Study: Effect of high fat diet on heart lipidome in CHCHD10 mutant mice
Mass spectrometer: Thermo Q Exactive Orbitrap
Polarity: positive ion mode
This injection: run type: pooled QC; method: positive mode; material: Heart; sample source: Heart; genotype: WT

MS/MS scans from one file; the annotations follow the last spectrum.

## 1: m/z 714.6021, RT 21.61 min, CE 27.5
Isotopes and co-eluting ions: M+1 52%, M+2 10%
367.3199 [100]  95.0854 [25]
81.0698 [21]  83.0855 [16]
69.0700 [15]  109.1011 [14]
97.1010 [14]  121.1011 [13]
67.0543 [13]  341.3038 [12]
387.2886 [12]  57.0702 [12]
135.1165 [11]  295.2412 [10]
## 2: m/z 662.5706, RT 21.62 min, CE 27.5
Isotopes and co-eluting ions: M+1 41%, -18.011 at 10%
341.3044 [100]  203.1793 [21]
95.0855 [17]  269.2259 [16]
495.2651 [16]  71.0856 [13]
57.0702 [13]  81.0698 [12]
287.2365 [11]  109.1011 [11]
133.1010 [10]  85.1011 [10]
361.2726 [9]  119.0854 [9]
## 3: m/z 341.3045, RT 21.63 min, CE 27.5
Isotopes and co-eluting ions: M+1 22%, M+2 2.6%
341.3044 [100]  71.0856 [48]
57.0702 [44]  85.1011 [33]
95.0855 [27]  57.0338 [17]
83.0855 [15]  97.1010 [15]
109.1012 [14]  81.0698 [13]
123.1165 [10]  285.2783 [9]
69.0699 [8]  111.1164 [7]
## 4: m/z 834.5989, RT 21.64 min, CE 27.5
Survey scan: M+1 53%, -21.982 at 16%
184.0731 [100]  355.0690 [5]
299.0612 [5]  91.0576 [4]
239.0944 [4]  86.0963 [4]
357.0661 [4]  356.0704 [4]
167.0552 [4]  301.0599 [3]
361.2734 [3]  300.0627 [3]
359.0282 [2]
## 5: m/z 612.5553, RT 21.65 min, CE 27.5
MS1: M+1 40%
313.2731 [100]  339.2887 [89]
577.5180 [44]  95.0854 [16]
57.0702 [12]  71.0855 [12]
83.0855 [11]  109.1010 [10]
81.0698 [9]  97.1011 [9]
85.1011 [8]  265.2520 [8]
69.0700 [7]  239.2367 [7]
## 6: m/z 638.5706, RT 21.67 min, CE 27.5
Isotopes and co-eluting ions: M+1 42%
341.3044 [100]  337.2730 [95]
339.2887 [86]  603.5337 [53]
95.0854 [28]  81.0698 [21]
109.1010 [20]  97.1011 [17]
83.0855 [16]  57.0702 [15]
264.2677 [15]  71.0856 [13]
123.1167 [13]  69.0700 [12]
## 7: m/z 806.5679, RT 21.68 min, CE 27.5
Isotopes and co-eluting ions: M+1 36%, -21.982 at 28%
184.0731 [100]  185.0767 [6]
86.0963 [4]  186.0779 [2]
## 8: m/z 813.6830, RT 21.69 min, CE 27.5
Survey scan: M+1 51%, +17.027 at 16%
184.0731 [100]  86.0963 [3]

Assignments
1 (714.6021): Ion C45H80NO5+, likely [M+NH4]+ of C45H76O5; structure open. Likely class: Glycerolipids.
Assigned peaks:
- m/z 387.2886 C25H39O3+
- m/z 367.3199 C23H43O3+
- m/z 341.3038 C21H41O3+
- m/z 295.2412 C22H31+
- m/z 135.1165 C10H15+
- m/z 121.1011 C9H13+
- m/z 109.1011 C8H13+
- m/z 97.1010 C7H13+
- m/z 95.0854 C7H11+
- m/z 83.0855 C6H11+
- m/z 81.0698 C6H9+
- m/z 69.0700 C5H9+
- m/z 67.0543 C5H7+
- m/z 57.0702 C4H9+
2 (662.5706): Level 3: DG 18:0_20:4 | C41H72O5 | [M+NH4]+.
Assigned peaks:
- m/z 361.2726 C23H37O3+
- m/z 341.3044 C21H41O3+
- m/z 287.2365 C20H31O+
- m/z 269.2259 C20H29+
- m/z 203.1793 C15H23+
- m/z 133.1010 C10H13+
- m/z 119.0854 C9H11+
- m/z 109.1011 C8H13+
- m/z 95.0855 C7H11+
- m/z 85.1011 C6H13+
- m/z 81.0698 C6H9+
- m/z 71.0856 C5H11+
- m/z 57.0702 C4H9+
3 (341.3045): The ion is C21H41O3+. Likely class: Glycerolipids.
Assigned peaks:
- m/z 341.3044 C21H41O3+ (precursor)
- m/z 285.2783 C18H37O2+
- m/z 123.1165 C9H15+
- m/z 111.1164 C8H15+
- m/z 109.1012 C8H13+
- m/z 97.1010 C7H13+
- m/z 95.0855 C7H11+
- m/z 85.1011 C6H13+
- m/z 83.0855 C6H11+
- m/z 81.0698 C6H9+
- m/z 71.0856 C5H11+
- m/z 69.0699 C5H9+
- m/z 57.0702 C4H9+
- m/z 57.0338 C3H5O+
4 (834.5989): phosphatidylcholine; PC 40:6; C48H84NO8P; [M+H]+.
5 (612.5553): diacylglycerol; DG 16:0_18:1; C37H70O5; [M+NH4]+.
Assigned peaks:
- m/z 577.5180 C37H69O4+
- m/z 339.2887 C21H39O3+
- m/z 313.2731 C19H37O3+
- m/z 265.2520 C18H33O+
- m/z 239.2367 C16H31O+
- m/z 109.1010 C8H13+
- m/z 97.1011 C7H13+
- m/z 95.0854 C7H11+
- m/z 85.1011 C6H13+
- m/z 83.0855 C6H11+
- m/z 81.0698 C6H9+
- m/z 71.0855 C5H11+
- m/z 69.0700 C5H9+
- m/z 57.0702 C4H9+
6 (638.5706): Level 3: DG 36:2 | C39H72O5 | [M+NH4]+. Sum composition; the individual chains are not resolved.
Assigned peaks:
- m/z 603.5337 C39H71O4+
- m/z 341.3044 C21H41O3+
- m/z 339.2887 C21H39O3+
- m/z 337.2730 C21H37O3+
- m/z 264.2677 C18H34N+
- m/z 123.1167 C9H15+
- m/z 109.1010 C8H13+
- m/z 97.1011 C7H13+
- m/z 95.0854 C7H11+
- m/z 83.0855 C6H11+
- m/z 81.0698 C6H9+
- m/z 71.0856 C5H11+
- m/z 69.0700 C5H9+
- m/z 57.0702 C4H9+
7 (806.5679): [M+H]+ of PC 38:6, C46H80NO8P (rule-based lipid annotation).
Assigned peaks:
- m/z 86.0963 C5H12N+
8 (813.6830): Lipid: SM 42:2;O2 (C47H93N2O6P, [M+H]+).
